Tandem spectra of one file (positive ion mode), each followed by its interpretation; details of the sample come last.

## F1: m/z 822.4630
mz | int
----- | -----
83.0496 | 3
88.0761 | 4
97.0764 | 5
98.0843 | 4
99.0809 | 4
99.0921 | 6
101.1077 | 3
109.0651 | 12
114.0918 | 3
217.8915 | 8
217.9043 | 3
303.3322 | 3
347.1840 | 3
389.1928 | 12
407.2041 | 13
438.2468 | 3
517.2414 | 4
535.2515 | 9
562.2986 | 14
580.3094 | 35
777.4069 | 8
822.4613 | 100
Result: C41H69NNaO14+; most likely C41H69NO14 as [M+Na]+. No structure assigned. It comes off at 6.8 min.
Fragment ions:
  83.0496 C5H7O+
  88.0761 C4H10NO+
  99.0809 C6H11O+
  109.0651 C7H9O+
  114.0918 C6H12NO+
  347.1840 C18H28NaO5+
  389.1928 C20H30NaO6+
  407.2041 C20H32NaO7+
  438.2468 C21H37NNaO7+
  517.2414 C26H38NaO9+
  535.2515 C26H40NaO10+
  562.2986 C28H45NNaO9+
  580.3094 C28H47NNaO10+
  777.4069 C39H62NaO14+ (loss of C2H7N)
  822.4613 precursor
Chance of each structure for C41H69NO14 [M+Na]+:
  Leucomycin A13, CCCCCC(=O)OC1C(C)OC(OC2C(C)OC(OC3C(CC=O)CC(C)C(O)C=CC=CCC(C)OC(=O)CC(O)C3OC)C(O)C2N(C)C)CC1(C)O 43%
  COC1C(O)CC(=O)OC(C)CC=CC=CC(O)C(C)CC(CC=O)C1OC1OC(C)C(OC2CC(C)(O)C(OC(=O)CCC(C)C)C(C)O2)C(N(C)C)C1O 7%
  CCCCCC(=O)OC1(C)CC(OC2C(C)OC(OC3C(CC=O)CC(C)C(O)C=CC=CCC(C)OC(=O)CC(O)C3OC)C(O)C2N(C)C)OC(C)C1O 5%
  something else 45%

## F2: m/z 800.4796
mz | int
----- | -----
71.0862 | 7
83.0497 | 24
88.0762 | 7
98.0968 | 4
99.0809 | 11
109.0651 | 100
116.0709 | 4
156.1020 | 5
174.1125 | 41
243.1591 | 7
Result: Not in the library, but it fragments like Turimycin H-5 (COC1C(O)CC(=O)OC(C)CC=CC=CC(O)C(C)CC(CC=O)C1OC1OC(C)C(OC2CC(C)(O)C(OC(=O)CC(C)C)C(C)O2)C(N(C)C)C1O) offset by +14.0157 = +CH2. Formula C41H69NO14, [M+H]+. Likely change: one more CH2 (methylated form or homolog). It comes off at 6.9 min.
Fragment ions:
  71.0862 C5H11+
  83.0497 C5H7O+
  88.0762 C4H10NO+
  98.0968 C6H12N+
  99.0809 C6H11O+
  109.0651 C7H9O+
  116.0709 C5H10NO2+
  156.1020 C8H14NO2+
  174.1125 C8H16NO3+
  243.1591 C13H23O4+

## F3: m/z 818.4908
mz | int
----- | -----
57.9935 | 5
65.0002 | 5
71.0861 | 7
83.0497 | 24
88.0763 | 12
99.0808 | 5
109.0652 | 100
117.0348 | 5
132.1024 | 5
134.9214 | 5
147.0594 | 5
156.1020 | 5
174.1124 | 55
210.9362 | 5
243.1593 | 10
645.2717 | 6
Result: C41H72NO15+; most likely C41H71NO15 as [M+H]+. No structure assigned. It comes off at 6.9 min.
Fragment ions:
  71.0861 C5H11+
  83.0497 C5H7O+
  88.0763 C4H10NO+
  99.0808 C6H11O+
  109.0652 C7H9O+
  132.1024 C6H14NO2+
  156.1020 C8H14NO2+
  174.1124 C8H16NO3+
  243.1593 C13H23O4+

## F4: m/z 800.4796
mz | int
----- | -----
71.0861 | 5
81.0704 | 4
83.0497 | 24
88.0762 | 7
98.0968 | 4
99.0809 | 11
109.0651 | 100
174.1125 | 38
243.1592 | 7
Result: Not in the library, but it fragments like Turimycin H-5 (COC1C(O)CC(=O)OC(C)CC=CC=CC(O)C(C)CC(CC=O)C1OC1OC(C)C(OC2CC(C)(O)C(OC(=O)CC(C)C)C(C)O2)C(N(C)C)C1O) offset by +14.0157 = +CH2. So [M+H]+ of C41H69NO14. Probably one more CH2 (methylated form or homolog); the site is not known. It comes off at 7.0 min.
Fragment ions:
  71.0861 C5H11+
  81.0704 C6H9+
  83.0497 C5H7O+
  88.0762 C4H10NO+
  98.0968 C6H12N+
  99.0809 C6H11O+
  109.0651 C7H9O+
  174.1125 C8H16NO3+
  243.1592 C13H23O4+

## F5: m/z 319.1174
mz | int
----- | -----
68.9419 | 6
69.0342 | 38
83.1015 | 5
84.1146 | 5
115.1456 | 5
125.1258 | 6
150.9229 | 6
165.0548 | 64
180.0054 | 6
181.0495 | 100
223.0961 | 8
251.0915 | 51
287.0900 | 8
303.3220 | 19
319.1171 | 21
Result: Neutral formula C17H18O6 ([M+H]+); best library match Dechlorogriseofulvin, SMILES COC1=CC(=O)CC(C)C12Oc1cc(OC)cc(OC)c1C2=O. (Benzofurans). It comes off at 7.0 min.
Fragment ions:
  69.0342 C4H5O+
  165.0548 C9H9O3+
  181.0495 C9H9O4+
  223.0961 C12H15O4+ (loss of C5H4O2)
  251.0915 C13H15O5+ (loss of C4H4O)
  319.1171 precursor

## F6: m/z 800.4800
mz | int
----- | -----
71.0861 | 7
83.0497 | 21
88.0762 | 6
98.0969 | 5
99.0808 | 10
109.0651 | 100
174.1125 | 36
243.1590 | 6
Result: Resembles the [M+H]+ spectrum of Turimycin H-5 (COC1C(O)CC(=O)OC(C)CC=CC=CC(O)C(C)CC(CC=O)C1OC1OC(C)C(OC2CC(C)(O)C(OC(=O)CC(C)C)C(C)O2)C(N(C)C)C1O, m/z 786.4634); the precursor differs by +CH2. Formula C41H69NO14, [M+H]+. Most simply one more CH2 (methylated form or homolog), position undetermined. It comes off at 7.0 min.
Fragment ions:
  71.0861 C5H11+
  83.0497 C5H7O+
  88.0762 C4H10NO+
  98.0969 C6H12N+
  99.0808 C6H11O+
  109.0651 C7H9O+
  174.1125 C8H16NO3+
  243.1590 C13H23O4+

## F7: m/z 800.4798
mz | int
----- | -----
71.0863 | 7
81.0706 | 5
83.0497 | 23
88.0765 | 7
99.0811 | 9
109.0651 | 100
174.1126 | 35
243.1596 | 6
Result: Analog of Turimycin H-5 (COC1C(O)CC(=O)OC(C)CC=CC=CC(O)C(C)CC(CC=O)C1OC1OC(C)C(OC2CC(C)(O)C(OC(=O)CC(C)C)C(C)O2)C(N(C)C)C1O); mass difference +14.0157, +CH2. So [M+H]+ of C41H69NO14. Probably one more CH2 (methylated form or homolog); the site is not known. It comes off at 7.1 min.
Fragment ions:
  71.0863 C5H11+
  81.0706 C6H9+
  83.0497 C5H7O+
  88.0765 C4H10NO+
  99.0811 C6H11O+
  109.0651 C7H9O+
  174.1126 C8H16NO3+
  243.1596 C13H23O4+

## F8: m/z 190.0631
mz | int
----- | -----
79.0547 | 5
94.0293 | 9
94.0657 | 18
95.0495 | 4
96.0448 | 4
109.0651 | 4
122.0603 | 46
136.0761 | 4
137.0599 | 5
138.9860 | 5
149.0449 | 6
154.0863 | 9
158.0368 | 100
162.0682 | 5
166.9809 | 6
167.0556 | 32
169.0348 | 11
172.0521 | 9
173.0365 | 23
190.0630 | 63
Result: Ion formula C8H13ClNO2+; adduct and structure open. It comes off at 7.2 min.
Fragment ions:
  79.0547 C6H7+
  94.0293 C5H4NO+ (loss of C3H9ClO)
  94.0657 C6H8N+ (loss of C2H5ClO2)
  95.0495 C6H7O+ (loss of C2H6ClNO)
  96.0448 C5H6NO+ (loss of C3H7ClO)
  109.0651 C7H9O+ (loss of CH4ClNO)
  122.0603 C7H8NO+ (loss of CH5ClO)
  136.0761 C8H10NO+ (loss of H3ClO)
  154.0863 C8H12NO2+ (loss of HCl)
  158.0368 C7H9ClNO+ (loss of CH4O)
  162.0682 C7H13ClNO+ (loss of CO)
  172.0521 C8H11ClNO+ (loss of H2O)
  173.0365 C8H10ClO2+ (loss of NH3)
  190.0630 precursor

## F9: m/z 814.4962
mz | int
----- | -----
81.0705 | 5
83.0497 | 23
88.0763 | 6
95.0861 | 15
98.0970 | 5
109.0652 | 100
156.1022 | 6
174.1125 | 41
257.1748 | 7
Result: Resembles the [M+H]+ spectrum of Turimycin H-5 (COC1C(O)CC(=O)OC(C)CC=CC=CC(O)C(C)CC(CC=O)C1OC1OC(C)C(OC2CC(C)(O)C(OC(=O)CC(C)C)C(C)O2)C(N(C)C)C1O, m/z 786.4634); the precursor differs by +C2H4. So [M+H]+ of C42H71NO14. The formula is firmer than the structure. It comes off at 7.2 min.
Fragment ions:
  81.0705 C6H9+
  83.0497 C5H7O+
  88.0763 C4H10NO+
  98.0970 C6H12N+
  109.0652 C7H9O+
  156.1022 C8H14NO2+
  174.1125 C8H16NO3+
  257.1748 C14H25O4+

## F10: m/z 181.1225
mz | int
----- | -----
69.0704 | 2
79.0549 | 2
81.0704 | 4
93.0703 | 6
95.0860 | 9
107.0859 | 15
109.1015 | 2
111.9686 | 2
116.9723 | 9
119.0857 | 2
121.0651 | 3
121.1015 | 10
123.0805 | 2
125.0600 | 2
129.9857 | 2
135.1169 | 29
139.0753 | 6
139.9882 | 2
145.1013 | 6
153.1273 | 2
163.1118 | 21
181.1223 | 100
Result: Neutral formula C11H16O2 ([M+H]+); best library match Dihydroactinidiolide, SMILES CC1(C)CCCC2(C)OC(=O)C=C12. It comes off at 7.2 min.
Fragment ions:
  69.0704 C5H9+
  79.0549 C6H7+
  81.0704 C6H9+
  93.0703 C7H9+ (loss of C4H8O2)
  95.0860 C7H11+ (loss of C4H6O2)
  107.0859 C8H11+ (loss of C3H6O2)
  109.1015 C8H13+ (loss of C3H4O2)
  119.0857 C9H11+ (loss of C2H6O2)
  121.0651 C8H9O+ (loss of C3H8O)
  121.1015 C9H13+ (loss of C2H4O2)
  123.0805 C8H11O+ (loss of C3H6O)
  125.0600 C7H9O2+ (loss of C4H8)
  135.1169 C10H15+ (loss of CH2O2)
  139.0753 C8H11O2+ (loss of C3H6)
  145.1013 C11H13+ (loss of 2 H2O)
  153.1273 C10H17O+ (loss of CO)
  163.1118 C11H15O+ (loss of H2O)
  181.1223 precursor

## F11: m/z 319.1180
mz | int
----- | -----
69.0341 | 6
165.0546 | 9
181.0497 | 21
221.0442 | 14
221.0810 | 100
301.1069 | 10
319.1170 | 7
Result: C17H19O6+; most likely C17H18O6 as [M+H]+. No structure assigned. It comes off at 7.2 min.
Fragment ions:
  69.0341 C4H5O+
  165.0546 C9H9O3+
  181.0497 C9H9O4+
  221.0442 C11H9O5+ (loss of C6H10O)
  221.0810 C12H13O4+ (loss of C5H6O2)
  301.1069 C17H17O5+ (loss of H2O)
  319.1170 precursor
Chance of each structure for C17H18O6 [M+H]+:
  COC1=CC(=O)C2(Oc3cc(OC)cc(OC)c3C2=O)C(C)C1 34%
  Dechlorogriseofulvin, COC1=CC(=O)CC(C)C12Oc1cc(OC)cc(OC)c1C2=O 7%
  something else 59%

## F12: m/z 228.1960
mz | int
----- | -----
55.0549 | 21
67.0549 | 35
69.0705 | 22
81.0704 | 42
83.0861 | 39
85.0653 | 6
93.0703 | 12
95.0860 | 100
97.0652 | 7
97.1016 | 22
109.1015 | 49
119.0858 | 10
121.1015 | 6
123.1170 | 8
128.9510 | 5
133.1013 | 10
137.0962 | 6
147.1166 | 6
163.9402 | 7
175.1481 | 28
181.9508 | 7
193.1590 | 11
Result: Ion formula C13H26NO2+; adduct and structure open. It comes off at 7.4 min.
Fragment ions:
  55.0549 C4H7+
  67.0549 C5H7+
  69.0705 C5H9+
  81.0704 C6H9+
  83.0861 C6H11+
  85.0653 C5H9O+
  93.0703 C7H9+
  95.0860 C7H11+
  97.0652 C6H9O+
  97.1016 C7H13+
  109.1015 C8H13+
  119.0858 C9H11+
  121.1015 C9H13+
  123.1170 C9H15+
  133.1013 C10H13+ (loss of C3H13NO2)
  147.1166 C11H15+ (loss of C2H11NO2)
  175.1481 C13H19+ (loss of 2 H2O + NH3)
  193.1590 C13H21O+ (loss of H2O + NH3)

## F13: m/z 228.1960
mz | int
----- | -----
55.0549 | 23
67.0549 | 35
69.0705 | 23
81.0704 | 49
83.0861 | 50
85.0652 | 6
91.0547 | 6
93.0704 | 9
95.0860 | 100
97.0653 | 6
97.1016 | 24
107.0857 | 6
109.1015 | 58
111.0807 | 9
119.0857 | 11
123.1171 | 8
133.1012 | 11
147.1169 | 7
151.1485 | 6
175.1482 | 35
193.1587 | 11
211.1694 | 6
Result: Ion formula C13H26NO2+; adduct and structure open. It comes off at 7.6 min.
Fragment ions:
  55.0549 C4H7+
  67.0549 C5H7+
  69.0705 C5H9+
  81.0704 C6H9+
  83.0861 C6H11+
  85.0652 C5H9O+
  91.0547 C7H7+
  93.0704 C7H9+
  95.0860 C7H11+
  97.0653 C6H9O+
  97.1016 C7H13+
  107.0857 C8H11+
  109.1015 C8H13+
  111.0807 C7H11O+
  119.0857 C9H11+
  123.1171 C9H15+
  133.1012 C10H13+ (loss of C3H13NO2)
  147.1169 C11H15+ (loss of C2H11NO2)
  151.1485 C11H19+ (loss of C2H7NO2)
  175.1482 C13H19+ (loss of 2 H2O + NH3)
  193.1587 C13H21O+ (loss of H2O + NH3)
  211.1694 C13H23O2+ (loss of NH3)

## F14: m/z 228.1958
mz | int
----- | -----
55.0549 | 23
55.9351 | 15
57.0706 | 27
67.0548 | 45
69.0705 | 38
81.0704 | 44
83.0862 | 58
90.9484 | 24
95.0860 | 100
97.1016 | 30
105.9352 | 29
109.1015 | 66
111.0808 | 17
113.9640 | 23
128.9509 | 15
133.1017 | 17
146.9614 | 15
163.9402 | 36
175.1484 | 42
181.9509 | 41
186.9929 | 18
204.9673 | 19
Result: Ion formula C13H26NO2+; adduct and structure open. It comes off at 7.8 min.
Fragment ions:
  55.0549 C4H7+
  57.0706 C4H9+
  67.0548 C5H7+
  69.0705 C5H9+
  81.0704 C6H9+
  83.0862 C6H11+
  95.0860 C7H11+
  97.1016 C7H13+
  109.1015 C8H13+
  111.0808 C7H11O+
  133.1017 C10H13+ (loss of C3H13NO2)
  175.1484 C13H19+ (loss of 2 H2O + NH3)

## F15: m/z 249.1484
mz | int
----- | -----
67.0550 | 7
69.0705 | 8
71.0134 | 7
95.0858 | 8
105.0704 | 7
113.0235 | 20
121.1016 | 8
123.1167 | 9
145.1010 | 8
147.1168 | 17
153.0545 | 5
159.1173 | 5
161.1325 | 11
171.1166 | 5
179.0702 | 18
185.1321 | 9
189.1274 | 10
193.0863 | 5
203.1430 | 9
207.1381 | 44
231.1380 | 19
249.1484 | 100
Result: Ion formula C15H21O3+; adduct and structure open. It comes off at 8.1 min.
Fragment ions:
  67.0550 C5H7+
  69.0705 C5H9+
  71.0134 C3H3O2+
  95.0858 C7H11+
  105.0704 C8H9+
  113.0235 C5H5O3+
  121.1016 C9H13+
  123.1167 C9H15+
  145.1010 C11H13+
  147.1168 C11H15+
  153.0545 C8H9O3+ (loss of C7H12)
  159.1173 C12H15+ (loss of C3H6O3)
  161.1325 C12H17+ (loss of C3H4O3)
  171.1166 C13H15+ (loss of C2H6O3)
  179.0702 C10H11O3+ (loss of C5H10)
  185.1321 C14H17+ (loss of CH2O2 + H2O)
  189.1274 C13H17O+ (loss of C2H4O2)
  193.0863 C11H13O3+ (loss of C4H8)
  203.1430 C14H19O+ (loss of CH2O2)
  207.1381 C13H19O2+ (loss of C2H2O)
  231.1380 C15H19O2+ (loss of H2O)
  249.1484 precursor

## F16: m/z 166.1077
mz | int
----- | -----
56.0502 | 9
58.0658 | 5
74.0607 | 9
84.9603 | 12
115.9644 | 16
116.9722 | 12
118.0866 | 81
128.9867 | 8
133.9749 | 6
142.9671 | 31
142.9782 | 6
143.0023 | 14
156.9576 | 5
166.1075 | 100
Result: Ion formula C6H16NO4+; adduct and structure open. It comes off at 8.5 min.
Fragment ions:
  56.0502 C3H6N+
  58.0658 C3H8N+
  74.0607 C3H8NO+ (loss of C3H8O3)
  118.0866 C5H12NO2+ (loss of CH4O2)
  166.1075 precursor
Chance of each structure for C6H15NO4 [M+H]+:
  2-hydroxy-N,N-bis(2-hydroxyethyl)ethanamine oxide, [O-][N+](CCO)(CCO)CCO 48%
  something else 52%

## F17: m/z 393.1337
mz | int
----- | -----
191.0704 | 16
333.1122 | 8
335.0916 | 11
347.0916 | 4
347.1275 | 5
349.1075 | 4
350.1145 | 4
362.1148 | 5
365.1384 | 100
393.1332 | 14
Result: [M+H-H2O]+ of Tephrosin (C23H22O7); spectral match. COc1cc2c(cc1OC)C1(O)C(=O)c3ccc4c(c3OC1CO2)C=CC(C)(C)O4 Alternative with the same formula: [IIN-based: Match] (C=C(C)C1Cc2c(ccc3c2OC2COc4cc(OC)c(OC)cc4C2(O)C3=O)O1). It comes off at 9.0 min.
Fragment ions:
  191.0704 C11H11O3+
  333.1122 C21H17O4+ (loss of C2H4O2)
  335.0916 C20H15O5+ (loss of C3H6O)
  347.0916 C21H15O5+ (loss of C2H6O)
  347.1275 C22H19O4+ (loss of CH2O2)
  349.1075 C21H17O5+ (loss of C2H4O)
  365.1384 C22H21O5+ (loss of CO)
  393.1332 precursor

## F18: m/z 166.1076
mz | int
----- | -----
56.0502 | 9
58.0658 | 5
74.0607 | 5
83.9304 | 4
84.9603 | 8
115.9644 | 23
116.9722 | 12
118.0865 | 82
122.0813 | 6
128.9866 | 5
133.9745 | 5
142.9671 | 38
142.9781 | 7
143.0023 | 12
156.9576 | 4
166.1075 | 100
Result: Ion formula C6H16NO4+; adduct and structure open. It comes off at 9.1 min.
Fragment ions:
  56.0502 C3H6N+
  58.0658 C3H8N+
  74.0607 C3H8NO+ (loss of C3H8O3)
  118.0865 C5H12NO2+ (loss of CH4O2)
  122.0813 C4H12NO3+ (loss of C2H4O)
  166.1075 precursor
Chance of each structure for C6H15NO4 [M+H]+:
  2-hydroxy-N,N-bis(2-hydroxyethyl)ethanamine oxide, [O-][N+](CCO)(CCO)CCO 48%
  something else 52%

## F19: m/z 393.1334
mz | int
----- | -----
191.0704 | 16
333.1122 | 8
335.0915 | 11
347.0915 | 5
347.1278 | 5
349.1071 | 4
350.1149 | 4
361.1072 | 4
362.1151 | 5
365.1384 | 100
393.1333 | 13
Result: Putatively Tephrosin (C23H22O7, [M+H-H2O]+): COc1cc2c(cc1OC)C1(O)C(=O)c3ccc4c(c3OC1CO2)C=CC(C)(C)O4 The isomer Sarcolobine (COc1cc2c(cc1OC)C1(O)C(=O)c3ccc4c(c3OC1CO2)C1C(O4)C1(C)C) fits about as well. Belongs to Isoflavonoids. It comes off at 9.1 min.
Fragment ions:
  191.0704 C11H11O3+
  333.1122 C21H17O4+ (loss of C2H4O2)
  335.0915 C20H15O5+ (loss of C3H6O)
  347.0915 C21H15O5+ (loss of C2H6O)
  347.1278 C22H19O4+ (loss of CH2O2)
  349.1071 C21H17O5+ (loss of C2H4O)
  361.1072 C22H17O5+ (loss of CH4O)
  365.1384 C22H21O5+ (loss of CO)
  393.1333 precursor

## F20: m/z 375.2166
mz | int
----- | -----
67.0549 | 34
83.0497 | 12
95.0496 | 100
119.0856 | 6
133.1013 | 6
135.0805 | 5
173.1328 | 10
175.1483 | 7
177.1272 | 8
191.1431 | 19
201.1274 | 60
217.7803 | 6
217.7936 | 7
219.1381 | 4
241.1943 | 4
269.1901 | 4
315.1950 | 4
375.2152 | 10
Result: Ion formula C22H31O5+; adduct and structure open. Class: Prenol lipids. It comes off at 9.3 min.
Fragment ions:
  67.0549 C5H7+
  83.0497 C5H7O+
  95.0496 C6H7O+
  119.0856 C9H11+
  133.1013 C10H13+
  135.0805 C9H11O+
  173.1328 C13H17+
  175.1483 C13H19+
  177.1272 C12H17O+
  191.1431 C13H19O+
  201.1274 C14H17O+
  219.1381 C14H19O2+
  269.1901 C19H25O+
  315.1950 C20H27O3+ (loss of C2H4O2)
  375.2152 precursor

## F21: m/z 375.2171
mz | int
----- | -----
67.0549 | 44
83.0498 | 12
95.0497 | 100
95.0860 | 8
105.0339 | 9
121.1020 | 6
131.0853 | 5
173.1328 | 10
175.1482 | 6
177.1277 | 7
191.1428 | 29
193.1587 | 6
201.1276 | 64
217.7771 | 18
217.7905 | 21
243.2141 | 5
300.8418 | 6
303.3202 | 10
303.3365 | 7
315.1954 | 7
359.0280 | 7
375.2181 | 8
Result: Ion formula C22H31O5+; adduct and structure open. It comes off at 9.4 min.
Fragment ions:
  67.0549 C5H7+
  83.0498 C5H7O+
  95.0497 C6H7O+
  95.0860 C7H11+
  105.0339 C7H5O+
  121.1020 C9H13+
  131.0853 C10H11+
  173.1328 C13H17+
  175.1482 C13H19+
  177.1277 C12H17O+
  191.1428 C13H19O+
  193.1587 C13H21O+
  201.1276 C14H17O+
  315.1954 C20H27O3+ (loss of C2H4O2)
  375.2181 precursor

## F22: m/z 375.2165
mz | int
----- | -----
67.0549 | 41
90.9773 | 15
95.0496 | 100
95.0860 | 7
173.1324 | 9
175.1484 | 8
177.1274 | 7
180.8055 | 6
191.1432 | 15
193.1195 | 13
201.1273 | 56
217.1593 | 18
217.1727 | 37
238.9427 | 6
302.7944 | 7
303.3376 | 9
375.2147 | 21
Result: Ion formula C22H31O5+; adduct and structure open. Class: Prenol lipids. It comes off at 9.5 min.
Fragment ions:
  67.0549 C5H7+
  95.0496 C6H7O+
  95.0860 C7H11+
  173.1324 C13H17+
  175.1484 C13H19+
  177.1274 C12H17O+
  191.1432 C13H19O+
  201.1273 C14H17O+
  217.1593 C15H21O+
  375.2147 precursor
Chance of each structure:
  Forskolin, C=CC1(C)CC(=O)C2(O)C(C)(O1)C(OC(C)=O)C(O)C1C(C)(C)CCC(O)C12C as [M+H-2H2O]+ 26%
  Isoforskolin, C=CC1(C)CC(=O)C2(O)C(C)(O1)C(O)C(OC(C)=O)C1C(C)(C)CCC(O)C12C as [M+H-2H2O]+ 10%
  C=CC1(C)CC(=O)C2(O)C(C)(O1)C(OC(C)=O)C=C1C(C)(C)CCC(O)C12C as [M+H-H2O]+ 10%
  something else 54%

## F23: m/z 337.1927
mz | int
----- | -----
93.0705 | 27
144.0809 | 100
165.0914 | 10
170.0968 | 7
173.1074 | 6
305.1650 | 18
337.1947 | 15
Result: Ion formula C21H25N2O2+; adduct and structure open. Class: Ibogan-type alkaloids. It comes off at 9.5 min.
Fragment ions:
  93.0705 C7H9+
  144.0809 C10H10N+
  165.0914 C10H13O2+
  170.0968 C12H12N+
  173.1074 C11H13N2+
  305.1650 C20H21N2O+ (loss of CH4O)
  337.1947 precursor

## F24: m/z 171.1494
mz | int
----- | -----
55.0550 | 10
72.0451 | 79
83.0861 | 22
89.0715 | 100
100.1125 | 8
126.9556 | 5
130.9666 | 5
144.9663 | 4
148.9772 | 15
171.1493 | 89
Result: C9H19N2O+; most likely C9H18N2O as [M+H]+. No structure assigned. It comes off at 9.5 min.
Fragment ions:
  55.0550 C4H7+
  72.0451 C3H6NO+ (loss of C6H13N)
  83.0861 C6H11+ (loss of C3H8N2O)
  89.0715 C3H9N2O+ (loss of C6H10)
  100.1125 C6H14N+ (loss of C3H5NO)
  171.1493 precursor
Chance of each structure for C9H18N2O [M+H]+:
  3-Cyclohexyl-1,1-dimethylurea, CN(C)C(=O)NC1CCCCC1 29%
  something else 71%

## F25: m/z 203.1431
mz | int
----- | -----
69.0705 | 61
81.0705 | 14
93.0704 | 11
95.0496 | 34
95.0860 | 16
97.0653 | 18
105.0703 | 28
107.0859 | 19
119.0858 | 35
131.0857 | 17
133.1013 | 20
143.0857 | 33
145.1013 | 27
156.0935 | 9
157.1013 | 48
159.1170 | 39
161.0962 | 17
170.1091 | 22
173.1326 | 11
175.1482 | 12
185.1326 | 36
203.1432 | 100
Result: Ion formula C14H19O+; adduct and structure open. It comes off at 9.6 min.
Fragment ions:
  69.0705 C5H9+
  81.0705 C6H9+
  93.0704 C7H9+
  95.0496 C6H7O+
  95.0860 C7H11+
  97.0653 C6H9O+
  105.0703 C8H9+ (loss of C6H10O)
  107.0859 C8H11+ (loss of C6H8O)
  119.0858 C9H11+ (loss of C5H8O)
  131.0857 C10H11+ (loss of C4H8O)
  133.1013 C10H13+ (loss of C4H6O)
  143.0857 C11H11+ (loss of C3H8O)
  145.1013 C11H13+ (loss of C3H6O)
  156.0935 C12H12+•
  157.1013 C12H13+ (loss of C2H6O)
  159.1170 C12H15+ (loss of C2H4O)
  161.0962 C11H13O+ (loss of C3H6)
  170.1091 C13H14+•
  173.1326 C13H17+ (loss of CH2O)
  175.1482 C13H19+ (loss of CO)
  185.1326 C14H17+ (loss of H2O)
  203.1432 precursor

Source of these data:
Mass spectrometer: Q Exactive HF
Preparation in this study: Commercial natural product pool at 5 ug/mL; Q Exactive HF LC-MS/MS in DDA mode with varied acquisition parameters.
Dose: 5 ug/mL
Material: commercial natural products pool
Method: DDA, MS2 resolution 30K
Project: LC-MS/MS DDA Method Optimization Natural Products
